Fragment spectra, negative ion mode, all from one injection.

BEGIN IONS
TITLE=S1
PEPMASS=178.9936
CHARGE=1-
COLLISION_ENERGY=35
68.995 100 CF3-
108.990 40 C3F3O-
92.995 31 C3F3-
158.987 12 C4F5O-
178.993 7 C4HF6O- (precursor)
111.004 4
84.990 3
90.998 2
END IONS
Composition C4HF6O-; not identified further. It comes off at 11.0 min.

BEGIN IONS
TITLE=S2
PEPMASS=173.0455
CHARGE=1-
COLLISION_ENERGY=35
57.034 100 C3H5O-
87.008 98 C3H3O3-
83.050 47 C5H7O-
85.029 44 C4H5O2-
111.045 43 C6H7O2-
41.003 37 C2HO-
129.055 29 C6H9O3-
43.018 20 C2H3O-
173.045 19 C7H9O5- (precursor)
104.995 17
155.034 16 C7H7O4-
68.995 10
111.081 9
85.065 9 C5H9O-
59.013 8 C2H3O2-
154.947 8
132.990 7
71.013 6 C3H3O2-
END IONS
Composition C7H9O5-; not identified further. It comes off at 11.1 min.

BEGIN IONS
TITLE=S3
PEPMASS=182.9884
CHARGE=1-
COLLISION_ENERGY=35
68.995 100 CF3-
112.985 26 C2F3O2-
116.995 7
END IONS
Composition C3HF6O2-; not identified further. Likely class: Organooxygen compounds. It comes off at 11.0 min.

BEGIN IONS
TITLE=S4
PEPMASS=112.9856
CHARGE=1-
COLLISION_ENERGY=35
68.995 100 CF3-
44.998 70
END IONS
Composition C2F3O2-; not identified further. Likely class: Carboxylic acids and derivatives. May be an in-source fragment. It comes off at 11.1 min.

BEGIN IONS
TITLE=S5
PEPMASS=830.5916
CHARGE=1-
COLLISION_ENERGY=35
279.232 100 C18H31O2-
283.263 39 C18H35O2-
281.247 20 C18H33O2-
770.568 15 C43H81NO8P-
168.042 5 C4H11NO4P-
78.959 3
306.251 3
255.232 3
224.068 3
305.247 3
280.235 2
END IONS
Fragments are those of a phosphatidylcholine. Mass fits PC 36:2, C44H84NO8P, as [M+HCOO]-. It comes off at 11.1 min.

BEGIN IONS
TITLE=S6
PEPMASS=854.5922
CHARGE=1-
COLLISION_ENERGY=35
303.232 100 C20H31O2-
283.263 67 C18H35O2-
305.247 25 C20H33O2-
794.569 22
281.247 13 C18H33O2-
168.042 10 C4H11NO4P-
331.263 10 C22H35O2-
259.242 8 C19H31-
78.959 7 O3P-
224.068 6 C7H15NO5P-
508.340 6 C25H51NO7P-
255.232 5 C16H31O2-
279.231 4 C18H31O2-
END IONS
Head-group and chain ions give phosphatidylcholine: PC 18:0_20:4, C46H84NO8P, [M+HCOO]-. It comes off at 11.0 min.

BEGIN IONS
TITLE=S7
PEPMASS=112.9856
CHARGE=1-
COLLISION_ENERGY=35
68.995 100 CF3-
44.998 54
END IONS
Composition C2F3O2-; not identified further. Likely class: Carboxylic acids and derivatives. May be an in-source fragment. It comes off at 11.0 min.

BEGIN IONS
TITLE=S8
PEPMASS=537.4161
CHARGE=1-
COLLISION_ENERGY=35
537.415 100 C32H57O6- (precursor)
333.279 19 C22H37O2-
519.404 19 C32H55O5-
315.253 19 C18H35O4-
352.982 15
475.415 9
372.989 9
115.039 6 C5H7O3-
392.994 5
145.050 5 C6H9O4-
279.232 5 C18H31O2-
313.238 5 C18H33O4-
141.128 4 C9H17O-
493.425 4 C31H57O4-
315.270 4
391.357 4 C26H47O2-
322.993 3
112.985 3
END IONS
C32H57O6-; most likely C32H58O6 as [M-H]-. No structure assigned. It comes off at 11.1 min.

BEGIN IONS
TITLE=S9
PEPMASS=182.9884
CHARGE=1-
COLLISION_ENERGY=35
68.995 100 CF3-
112.985 29 C2F3O2-
116.995 7
66.999 3
END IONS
Composition C3HF6O2-; not identified further. Likely class: Organooxygen compounds. It comes off at 11.1 min.

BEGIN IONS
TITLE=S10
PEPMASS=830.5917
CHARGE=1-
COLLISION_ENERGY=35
279.232 100 C18H31O2-
283.263 39 C18H35O2-
281.248 21 C18H33O2-
770.568 13 C43H81NO8P-
168.043 5 C4H11NO4P-
78.959 4
305.248 3
306.251 3
224.069 3
255.232 3
END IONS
Level 3: PC 36:2 | C44H84NO8P | [M+HCOO]-. It comes off at 11.1 min.

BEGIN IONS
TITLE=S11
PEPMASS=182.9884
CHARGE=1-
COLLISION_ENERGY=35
68.995 100 CF3-
112.985 28 C2F3O2-
116.995 8
66.999 2
END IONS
Composition C3HF6O2-; not identified further. It comes off at 11.1 min.

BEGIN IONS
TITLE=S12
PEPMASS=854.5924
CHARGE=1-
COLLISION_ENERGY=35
303.232 100 C20H31O2-
283.263 71 C18H35O2-
794.568 29 C45H81NO8P-
305.248 26 C20H33O2-
281.247 14 C18H33O2-
168.042 11 C4H11NO4P-
78.959 9 O3P-
259.242 9 C19H31-
331.263 9 C22H35O2-
255.232 8 C16H31O2-
224.068 7 C7H15NO5P-
508.340 6
279.232 5 C18H31O2-
END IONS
[M+HCOO]- of PC 18:0_20:4, C46H84NO8P (rule-based lipid annotation). It comes off at 11.1 min.

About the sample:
Sample origin: Homo sapiens
Instrument: Thermo Orbitrap Fusion Lumos Tribrid
Material: bone marrow serum
Time: day 28 after CAR T infusion
Method: reversed-phase negative
Treatment: CD19 CAR T cell therapy
Clinical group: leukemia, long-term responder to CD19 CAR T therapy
Sample metadata: outcome: Long-term responders
Data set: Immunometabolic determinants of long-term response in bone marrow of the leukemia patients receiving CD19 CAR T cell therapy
